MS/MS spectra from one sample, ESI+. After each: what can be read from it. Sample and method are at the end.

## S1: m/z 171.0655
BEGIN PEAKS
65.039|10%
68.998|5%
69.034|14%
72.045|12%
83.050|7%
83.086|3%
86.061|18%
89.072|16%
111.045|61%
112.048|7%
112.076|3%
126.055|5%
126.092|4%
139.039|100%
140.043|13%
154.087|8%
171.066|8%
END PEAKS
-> C8H11O4+; most likely C8H10O4 as [M+H]+. No structure assigned. Confidence 0.96. Retention 121 s.
Fragment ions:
  171.066: C8H11O4+ (precursor)
  139.039: C7H7O3+
  111.045: C6H7O2+
  83.050: C5H7O+
  69.034: C4H5O+
  68.998: C3HO2+
  65.039: C5H5+

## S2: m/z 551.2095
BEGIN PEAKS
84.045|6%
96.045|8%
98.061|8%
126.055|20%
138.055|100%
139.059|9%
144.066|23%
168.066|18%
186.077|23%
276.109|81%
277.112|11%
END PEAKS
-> Composition C22H35N2O14+; not identified further. Confidence 0.94. Retention 121 s.
Fragment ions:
  276.109: C11H18NO7+
  186.077: C8H12NO4+
  168.066: C8H10NO3+
  144.066: C6H10NO3+
  138.055: C7H8NO2+
  126.055: C6H8NO2+
  98.061: C5H8NO+
  96.045: C5H6NO+
  84.045: C4H6NO+

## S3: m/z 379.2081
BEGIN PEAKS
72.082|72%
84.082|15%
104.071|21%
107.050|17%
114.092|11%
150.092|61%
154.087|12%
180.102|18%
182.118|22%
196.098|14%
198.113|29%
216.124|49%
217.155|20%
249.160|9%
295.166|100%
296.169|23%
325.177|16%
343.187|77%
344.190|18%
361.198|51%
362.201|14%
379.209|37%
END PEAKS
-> C16H31N2O8+; most likely C16H30N2O8 as [M+H]+. No structure assigned. Confidence 0.98. Retention 122 s.
Candidates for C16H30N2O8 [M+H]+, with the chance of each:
  CC(C)C(NC(=O)C(NCC(=O)C(O)C(O)C(O)CO)C(C)C)C(=O)O (in silico) (0.12)
  CC(C)C(NC(=O)C(NCC1(O)OC(CO)C(O)C1O)C(C)C)C(=O)O (in silico) (0.04)
  other (0.84)
Fragment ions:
  379.209: C16H31N2O8+ (precursor)
  361.198: C16H29N2O7+
  343.187: C16H27N2O6+
  325.177: C16H25N2O5+
  295.166: C15H23N2O4+
  249.160: C14H21N2O2+
  217.155: C10H21N2O3+
  216.124: C10H18NO4+
  198.113: C10H16NO3+
  196.098: C10H14NO3+
  182.118: C10H16NO2+
  180.102: C10H14NO2+
  154.087: C8H12NO2+
  150.092: C9H12NO+
  114.092: C6H12NO+
  107.050: C7H7O+
  104.071: C4H10NO2+
  84.082: C5H10N+
  72.082: C4H10N+

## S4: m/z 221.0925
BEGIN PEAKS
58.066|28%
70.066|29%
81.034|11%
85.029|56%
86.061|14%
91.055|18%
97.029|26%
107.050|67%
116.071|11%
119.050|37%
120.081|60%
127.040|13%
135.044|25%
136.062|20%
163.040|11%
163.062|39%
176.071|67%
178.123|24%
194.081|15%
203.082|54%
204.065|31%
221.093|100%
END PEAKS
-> Composition C11H13N2O3+; not identified further. Confidence 0.99. Retention 123 s.
Fragment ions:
  221.093: C11H13N2O3+ (precursor)
  203.082: C11H11N2O2+
  194.081: C10H12NO3+
  176.071: C10H10NO2+
  163.040: C9H7O3+
  135.044: C8H7O2+
  127.040: C6H7O3+
  120.081: C8H10N+
  119.050: C8H7O+
  116.071: C5H10NO2+
  107.050: C7H7O+
  97.029: C5H5O2+
  91.055: C7H7+
  86.061: C4H8NO+
  85.029: C4H5O2+
  81.034: C5H5O+
  70.066: C4H8N+
  58.066: C3H8N+

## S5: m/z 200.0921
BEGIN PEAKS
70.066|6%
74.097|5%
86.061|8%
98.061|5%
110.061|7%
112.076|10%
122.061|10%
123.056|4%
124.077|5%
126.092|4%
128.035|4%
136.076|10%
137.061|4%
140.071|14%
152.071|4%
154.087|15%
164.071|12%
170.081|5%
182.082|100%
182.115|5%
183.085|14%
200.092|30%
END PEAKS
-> Composition C9H14NO4+; not identified further. Confidence 0.99. Retention 124 s.
Fragment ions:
  200.092: C9H14NO4+ (precursor)
  182.082: C9H12NO3+
  170.081: C8H12NO3+
  164.071: C9H10NO2+
  154.087: C8H12NO2+
  152.071: C8H10NO2+
  140.071: C7H10NO2+
  137.061: C8H9O2+
  136.076: C8H10NO+
  128.035: C5H6NO3+
  126.092: C7H12NO+
  124.077: C7H10NO+
  122.061: C7H8NO+
  112.076: C6H10NO+
  110.061: C6H8NO+
  98.061: C5H8NO+
  86.061: C4H8NO+
  70.066: C4H8N+

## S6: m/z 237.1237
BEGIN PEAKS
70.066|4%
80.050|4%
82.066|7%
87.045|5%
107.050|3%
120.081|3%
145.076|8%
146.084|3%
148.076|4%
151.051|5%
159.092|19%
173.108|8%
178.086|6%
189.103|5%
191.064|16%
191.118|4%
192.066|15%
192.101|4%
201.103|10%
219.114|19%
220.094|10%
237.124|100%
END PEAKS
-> Composition C12H17N2O3+; not identified further. Confidence 0.99. Retention 125 s.
Fragment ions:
  237.124: C12H17N2O3+ (precursor)
  219.114: C12H15N2O2+
  201.103: C12H13N2O+
  192.066: C10H10NO3+
  191.118: C11H15N2O+
  189.103: C11H13N2O+
  178.086: C10H12NO2+
  173.108: C11H13N2+
  159.092: C10H11N2+
  151.051: C7H7N2O2+
  148.076: C9H10NO+
  146.084: C9H10N2+•
  145.076: C9H9N2+
  120.081: C8H10N+
  107.050: C7H7O+
  87.045: C4H7O2+
  82.066: C5H8N+
  80.050: C5H6N+
  70.066: C4H8N+

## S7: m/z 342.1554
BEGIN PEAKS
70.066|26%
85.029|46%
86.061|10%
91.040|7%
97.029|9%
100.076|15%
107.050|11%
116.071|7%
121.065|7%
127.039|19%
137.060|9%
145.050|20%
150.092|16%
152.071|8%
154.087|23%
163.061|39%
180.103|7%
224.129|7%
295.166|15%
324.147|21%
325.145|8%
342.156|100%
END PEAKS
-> Composition C16H24NO7+; not identified further. Confidence 0.98. Retention 125 s.
Fragment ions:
  342.156: C16H24NO7+ (precursor)
  324.147: C16H22NO6+
  224.129: C12H18NO3+
  180.103: C10H14NO2+
  163.061: C6H11O5+
  154.087: C8H12NO2+
  152.071: C8H10NO2+
  150.092: C9H12NO+
  145.050: C6H9O4+
  137.060: C8H9O2+
  127.039: C6H7O3+
  121.065: C8H9O+
  116.071: C5H10NO2+
  107.050: C7H7O+
  100.076: C5H10NO+
  97.029: C5H5O2+
  91.040: C3H7O3+
  86.061: C4H8NO+
  85.029: C4H5O2+
  70.066: C4H8N+

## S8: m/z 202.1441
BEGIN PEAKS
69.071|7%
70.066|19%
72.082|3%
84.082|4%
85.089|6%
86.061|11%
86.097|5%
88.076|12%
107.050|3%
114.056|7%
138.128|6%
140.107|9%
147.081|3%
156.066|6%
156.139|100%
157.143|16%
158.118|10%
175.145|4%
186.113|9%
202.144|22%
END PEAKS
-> C10H20NO3+; most likely C10H19NO3 as [M+H]+. No structure assigned. Confidence 0.94. Retention 127 s.
Candidates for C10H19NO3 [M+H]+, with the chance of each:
  CC(=O)C(C)NC(CC(C)C)C(=O)O (in silico) (0.08)
  CCC(C)C(NC(C)C(C)=O)C(=O)O (in silico) (0.07)
  other (0.85)
Fragment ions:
  202.144: C10H20NO3+ (precursor)
  186.113: C9H16NO3+
  158.118: C8H16NO2+
  156.139: C9H18NO+
  140.107: C8H14NO+
  138.128: C9H16N+
  114.056: C5H8NO2+
  88.076: C4H10NO+
  86.097: C5H12N+
  86.061: C4H8NO+
  70.066: C4H8N+
  69.071: C5H9+

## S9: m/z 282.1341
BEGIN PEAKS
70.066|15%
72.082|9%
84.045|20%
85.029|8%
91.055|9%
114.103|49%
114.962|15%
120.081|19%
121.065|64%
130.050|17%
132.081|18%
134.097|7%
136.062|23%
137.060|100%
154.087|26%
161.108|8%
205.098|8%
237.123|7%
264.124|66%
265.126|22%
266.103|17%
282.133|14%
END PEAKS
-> Composition C14H20NO5+; not identified further. Confidence 0.99. Retention 127 s.
Candidates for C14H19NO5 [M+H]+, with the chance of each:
  O=C(O)CCCC(NCCc1ccc(O)cc1)C(=O)O (0.10)
  other (0.90)
Fragment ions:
  282.133: C14H20NO5+ (precursor)
  266.103: C13H16NO5+
  264.124: C14H18NO4+
  154.087: C8H12NO2+
  137.060: C8H9O2+
  134.097: C9H12N+
  132.081: C9H10N+
  130.050: C5H8NO3+
  121.065: C8H9O+
  120.081: C8H10N+
  91.055: C7H7+
  85.029: C4H5O2+
  84.045: C4H6NO+
  72.082: C4H10N+
  70.066: C4H8N+

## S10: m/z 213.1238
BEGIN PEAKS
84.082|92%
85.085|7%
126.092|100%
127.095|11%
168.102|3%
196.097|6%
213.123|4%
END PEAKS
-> Composition C10H17N2O3+; not identified further. Confidence 0.99. Retention 127 s.
Fragment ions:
  213.123: C10H17N2O3+ (precursor)
  196.097: C10H14NO3+
  126.092: C7H12NO+
  84.082: C5H10N+

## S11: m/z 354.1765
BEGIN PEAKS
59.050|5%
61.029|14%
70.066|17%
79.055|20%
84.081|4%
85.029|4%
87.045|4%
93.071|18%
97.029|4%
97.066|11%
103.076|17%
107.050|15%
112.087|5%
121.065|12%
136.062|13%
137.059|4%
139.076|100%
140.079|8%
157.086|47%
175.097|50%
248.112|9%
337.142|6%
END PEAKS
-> C14H28NO9+; most likely C14H24O9 as [M+NH4]+. No structure assigned. Confidence 0.94. Retention 128 s.
Candidates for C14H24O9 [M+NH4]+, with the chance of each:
  O=C(O)CC1(O)CCC(OC2OC(CO)C(O)C(O)C2O)CC1 (in silico) (0.09)
  O=C(O)CC1(OC2OC(CO)C(O)C(O)C2O)CCC(O)CC1 (0.09)
  other (0.82)
Fragment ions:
  175.097: C8H15O4+
  157.086: C8H13O3+
  139.076: C8H11O2+
  121.065: C8H9O+
  107.050: C7H7O+
  103.076: C5H11O2+
  97.066: C6H9O+
  97.029: C5H5O2+
  93.071: C7H9+
  87.045: C4H7O2+
  85.029: C4H5O2+
  79.055: C6H7+
  61.029: C2H5O2+
  59.050: C3H7O+

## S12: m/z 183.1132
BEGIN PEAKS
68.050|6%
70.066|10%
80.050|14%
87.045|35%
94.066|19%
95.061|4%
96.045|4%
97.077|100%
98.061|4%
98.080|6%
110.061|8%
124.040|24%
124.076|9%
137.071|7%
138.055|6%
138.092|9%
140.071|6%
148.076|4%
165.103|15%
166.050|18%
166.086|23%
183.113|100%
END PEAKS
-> Composition C9H15N2O2+; not identified further. Confidence 0.97. Retention 128 s.
Fragment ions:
  183.113: C9H15N2O2+ (precursor)
  166.086: C9H12NO2+
  165.103: C9H13N2O+
  140.071: C7H10NO2+
  138.092: C8H12NO+
  138.055: C7H8NO2+
  137.071: C7H9N2O+
  124.076: C7H10NO+
  124.040: C6H6NO2+
  110.061: C6H8NO+
  98.061: C5H8NO+
  97.077: C5H9N2+
  96.045: C5H6NO+
  95.061: C5H7N2+
  94.066: C6H8N+
  87.045: C4H7O2+
  80.050: C5H6N+
  70.066: C4H8N+
  68.050: C4H6N+

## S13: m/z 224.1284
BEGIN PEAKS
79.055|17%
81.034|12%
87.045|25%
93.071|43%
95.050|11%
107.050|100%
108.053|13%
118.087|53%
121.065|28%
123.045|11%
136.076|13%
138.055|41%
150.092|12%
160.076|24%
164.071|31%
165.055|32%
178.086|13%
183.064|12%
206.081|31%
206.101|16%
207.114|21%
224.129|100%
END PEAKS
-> Composition C12H18NO3+; not identified further. Confidence 1.00. Retention 129 s.
Fragment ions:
  224.129: C12H18NO3+ (precursor)
  178.086: C10H12NO2+
  165.055: C9H9O3+
  164.071: C9H10NO2+
  160.076: C10H10NO+
  150.092: C9H12NO+
  138.055: C7H8NO2+
  136.076: C8H10NO+
  123.045: C7H7O2+
  121.065: C8H9O+
  118.087: C5H12NO2+
  107.050: C7H7O+
  95.050: C6H7O+
  93.071: C7H9+
  87.045: C4H7O2+
  81.034: C5H5O+
  79.055: C6H7+

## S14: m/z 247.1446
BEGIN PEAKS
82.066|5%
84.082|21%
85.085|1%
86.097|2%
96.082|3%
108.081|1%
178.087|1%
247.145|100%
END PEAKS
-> Composition C14H19N2O2+; not identified further. Confidence 0.99. Retention 130 s.
Fragment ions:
  247.145: C14H19N2O2+ (precursor)
  96.082: C6H10N+
  86.097: C5H12N+
  84.082: C5H10N+
  82.066: C5H8N+

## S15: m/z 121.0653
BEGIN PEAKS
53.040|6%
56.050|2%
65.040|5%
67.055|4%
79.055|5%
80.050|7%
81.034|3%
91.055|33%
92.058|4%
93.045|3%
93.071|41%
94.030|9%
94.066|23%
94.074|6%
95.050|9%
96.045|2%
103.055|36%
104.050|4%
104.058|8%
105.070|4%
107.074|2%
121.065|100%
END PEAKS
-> Composition C8H9O+; not identified further. Confidence 1.00. Retention 130 s.
Fragment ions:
  121.065: C8H9O+ (precursor)
  103.055: C8H7+
  95.050: C6H7O+
  93.071: C7H9+
  91.055: C7H7+
  81.034: C5H5O+
  79.055: C6H7+
  67.055: C5H7+
  65.040: C5H5+
  53.040: C4H5+

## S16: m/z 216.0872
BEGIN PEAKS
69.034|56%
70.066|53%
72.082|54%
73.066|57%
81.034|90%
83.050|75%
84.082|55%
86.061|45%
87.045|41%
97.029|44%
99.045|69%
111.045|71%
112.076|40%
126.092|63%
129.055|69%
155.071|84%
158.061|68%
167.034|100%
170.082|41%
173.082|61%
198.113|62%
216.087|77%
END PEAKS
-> Composition C9H14NO5+; not identified further. Confidence 0.98. Retention 131 s.
Fragment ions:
  216.087: C9H14NO5+ (precursor)
  173.082: C8H13O4+
  170.082: C8H12NO3+
  167.034: C8H7O4+
  155.071: C8H11O3+
  129.055: C6H9O3+
  126.092: C7H12NO+
  112.076: C6H10NO+
  111.045: C6H7O2+
  99.045: C5H7O2+
  97.029: C5H5O2+
  87.045: C4H7O2+
  86.061: C4H8NO+
  84.082: C5H10N+
  83.050: C5H7O+
  81.034: C5H5O+
  73.066: C4H9O+
  72.082: C4H10N+
  70.066: C4H8N+
  69.034: C4H5O+

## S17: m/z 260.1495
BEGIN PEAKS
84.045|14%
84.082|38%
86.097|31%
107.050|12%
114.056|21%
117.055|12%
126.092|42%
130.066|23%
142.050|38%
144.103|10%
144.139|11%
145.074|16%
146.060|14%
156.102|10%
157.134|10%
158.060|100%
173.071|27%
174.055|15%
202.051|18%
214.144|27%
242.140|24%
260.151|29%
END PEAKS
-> Composition C12H22NO5+; not identified further. Confidence 0.98. Retention 131 s.
Fragment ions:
  260.151: C12H22NO5+ (precursor)
  242.140: C12H20NO4+
  214.144: C11H20NO3+
  158.060: C10H8NO+
  156.102: C8H14NO2+
  146.060: C9H8NO+
  144.139: C8H18NO+
  144.103: C7H14NO2+
  142.050: C6H8NO3+
  130.066: C9H8N+
  126.092: C7H12NO+
  117.055: C5H9O3+
  114.056: C5H8NO2+
  107.050: C7H7O+
  86.097: C5H12N+
  84.082: C5H10N+
  84.045: C4H6NO+

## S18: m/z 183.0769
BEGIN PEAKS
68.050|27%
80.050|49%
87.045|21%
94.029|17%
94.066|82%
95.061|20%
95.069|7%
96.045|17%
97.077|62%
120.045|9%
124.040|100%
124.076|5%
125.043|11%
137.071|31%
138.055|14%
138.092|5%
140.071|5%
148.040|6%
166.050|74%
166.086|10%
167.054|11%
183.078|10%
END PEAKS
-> C8H11N2O3+; most likely C8H10N2O3 as [M+H]+. No structure assigned. Confidence 0.82. Retention 132 s.
Fragment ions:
  183.078: C8H11N2O3+ (precursor)
  166.050: C8H8NO3+
  148.040: C8H6NO2+
  140.071: C7H10NO2+
  138.055: C7H8NO2+
  137.071: C7H9N2O+
  124.076: C7H10NO+
  124.040: C6H6NO2+
  120.045: C7H6NO+
  97.077: C5H9N2+
  96.045: C5H6NO+
  95.061: C5H7N2+
  94.066: C6H8N+
  94.029: C5H4NO+
  87.045: C4H7O2+
  80.050: C5H6N+
  68.050: C4H6N+

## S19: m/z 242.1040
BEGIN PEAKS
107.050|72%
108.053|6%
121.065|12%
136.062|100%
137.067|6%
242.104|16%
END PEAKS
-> Composition C12H12N5O+; not identified further. May be an in-source fragment. Confidence 0.98. Retention 132 s.
Fragment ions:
  242.104: C12H12N5O+ (precursor)
  136.062: C5H6N5+
  121.065: C8H9O+
  107.050: C7H7O+

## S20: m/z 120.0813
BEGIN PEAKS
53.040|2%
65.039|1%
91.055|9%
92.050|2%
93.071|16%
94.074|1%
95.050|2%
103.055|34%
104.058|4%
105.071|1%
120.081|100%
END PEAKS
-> Composition C8H10N+; not identified further. Confidence 1.00. Retention 135 s.
Fragment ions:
  120.081: C8H10N+ (precursor)
  103.055: C8H7+
  93.071: C7H9+
  92.050: C6H6N+
  91.055: C7H7+
  53.040: C4H5+

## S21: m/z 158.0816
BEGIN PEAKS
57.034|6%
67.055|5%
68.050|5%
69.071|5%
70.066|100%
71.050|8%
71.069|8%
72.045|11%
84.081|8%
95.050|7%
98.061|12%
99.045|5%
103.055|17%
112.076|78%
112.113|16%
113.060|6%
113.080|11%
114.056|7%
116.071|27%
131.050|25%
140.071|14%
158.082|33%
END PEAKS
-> Composition C7H12NO3+; not identified further. Confidence 1.00. Retention 135 s.
Fragment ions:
  158.082: C7H12NO3+ (precursor)
  140.071: C7H10NO2+
  116.071: C5H10NO2+
  114.056: C5H8NO2+
  113.060: C6H9O2+
  112.076: C6H10NO+
  99.045: C5H7O2+
  98.061: C5H8NO+
  95.050: C6H7O+
  84.081: C5H10N+
  72.045: C3H6NO+
  71.050: C4H7O+
  70.066: C4H8N+
  69.071: C5H9+
  68.050: C4H6N+
  67.055: C5H7+
  57.034: C3H5O+

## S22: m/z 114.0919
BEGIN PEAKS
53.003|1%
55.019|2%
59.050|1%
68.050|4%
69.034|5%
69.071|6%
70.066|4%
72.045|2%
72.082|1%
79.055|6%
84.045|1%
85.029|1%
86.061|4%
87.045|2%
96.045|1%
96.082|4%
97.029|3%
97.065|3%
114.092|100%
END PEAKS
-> Composition C6H12NO+; not identified further. Confidence 1.00. Retention 137 s.
Candidates, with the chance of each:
  Caprolactam, OC1=NCCCCC1 as [M+H]+ (0.36)
  Aminocaproic acid, NCCCCCC(=O)O as [M+H-H2O]+ (0.04)
  other (0.60)
Fragment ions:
  114.092: C6H12NO+ (precursor)
  97.065: C6H9O+
  96.082: C6H10N+
  86.061: C4H8NO+
  84.045: C4H6NO+
  79.055: C6H7+
  72.082: C4H10N+
  72.045: C3H6NO+
  70.066: C4H8N+
  69.071: C5H9+
  69.034: C4H5O+
  68.050: C4H6N+
  59.050: C3H7O+
  55.019: C3H3O+
  53.003: C3HO+

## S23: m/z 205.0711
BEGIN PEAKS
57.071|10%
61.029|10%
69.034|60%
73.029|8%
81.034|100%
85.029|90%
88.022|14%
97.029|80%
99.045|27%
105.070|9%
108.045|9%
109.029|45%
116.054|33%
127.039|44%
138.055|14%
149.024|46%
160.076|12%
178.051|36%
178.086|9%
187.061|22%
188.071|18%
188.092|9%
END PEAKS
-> Composition C8H13O6+; not identified further. Confidence 0.99. Retention 137 s.
Fragment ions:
  187.061: C8H11O5+
  127.039: C6H7O3+
  109.029: C6H5O2+
  99.045: C5H7O2+
  97.029: C5H5O2+
  85.029: C4H5O2+
  81.034: C5H5O+
  73.029: C3H5O2+
  69.034: C4H5O+
  61.029: C2H5O2+
  57.071: C4H9+

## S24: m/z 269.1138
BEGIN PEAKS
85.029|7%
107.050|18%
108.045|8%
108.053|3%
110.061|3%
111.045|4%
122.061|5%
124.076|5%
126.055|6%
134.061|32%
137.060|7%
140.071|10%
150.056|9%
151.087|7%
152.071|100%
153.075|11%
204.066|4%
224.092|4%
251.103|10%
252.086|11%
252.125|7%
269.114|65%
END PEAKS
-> Composition C12H17N2O5+; not identified further. Confidence 0.99. Retention 138 s.
Fragment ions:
  269.114: C12H17N2O5+ (precursor)
  251.103: C12H15N2O4+
  224.092: C11H14NO4+
  152.071: C8H10NO2+
  151.087: C8H11N2O+
  150.056: C8H8NO2+
  140.071: C7H10NO2+
  137.060: C8H9O2+
  134.061: C8H8NO+
  126.055: C6H8NO2+
  124.076: C7H10NO+
  122.061: C7H8NO+
  111.045: C6H7O2+
  108.045: C6H6NO+
  107.050: C7H7O+
  85.029: C4H5O2+

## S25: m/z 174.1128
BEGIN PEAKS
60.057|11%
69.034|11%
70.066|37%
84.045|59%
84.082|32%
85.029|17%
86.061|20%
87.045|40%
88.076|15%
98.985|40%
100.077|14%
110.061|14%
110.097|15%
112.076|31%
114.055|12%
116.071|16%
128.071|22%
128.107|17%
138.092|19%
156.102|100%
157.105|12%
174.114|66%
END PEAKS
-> C8H16NO3+; most likely C8H15NO3 as [M+H]+. No structure assigned. Confidence 0.85. Retention 140 s.
Candidates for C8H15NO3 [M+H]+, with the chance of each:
  swainsonine, OC1CN2CCCC(O)C2C1O (0.16)
  NCCCC(=O)OCC=CCO (in silico) (0.03)
  other (0.81)
Fragment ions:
  174.114: C8H16NO3+ (precursor)
  156.102: C8H14NO2+
  138.092: C8H12NO+
  128.107: C7H14NO+
  128.071: C6H10NO2+
  116.071: C5H10NO2+
  114.055: C5H8NO2+
  112.076: C6H10NO+
  110.097: C7H12N+
  110.061: C6H8NO+
  100.077: C5H10NO+
  88.076: C4H10NO+
  87.045: C4H7O2+
  86.061: C4H8NO+
  85.029: C4H5O2+
  84.082: C5H10N+
  84.045: C4H6NO+
  70.066: C4H8N+
  69.034: C4H5O+

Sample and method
Sample origin: Cyrtopodium glutiniferum
Instrument: Q Exactive Plus
Preparation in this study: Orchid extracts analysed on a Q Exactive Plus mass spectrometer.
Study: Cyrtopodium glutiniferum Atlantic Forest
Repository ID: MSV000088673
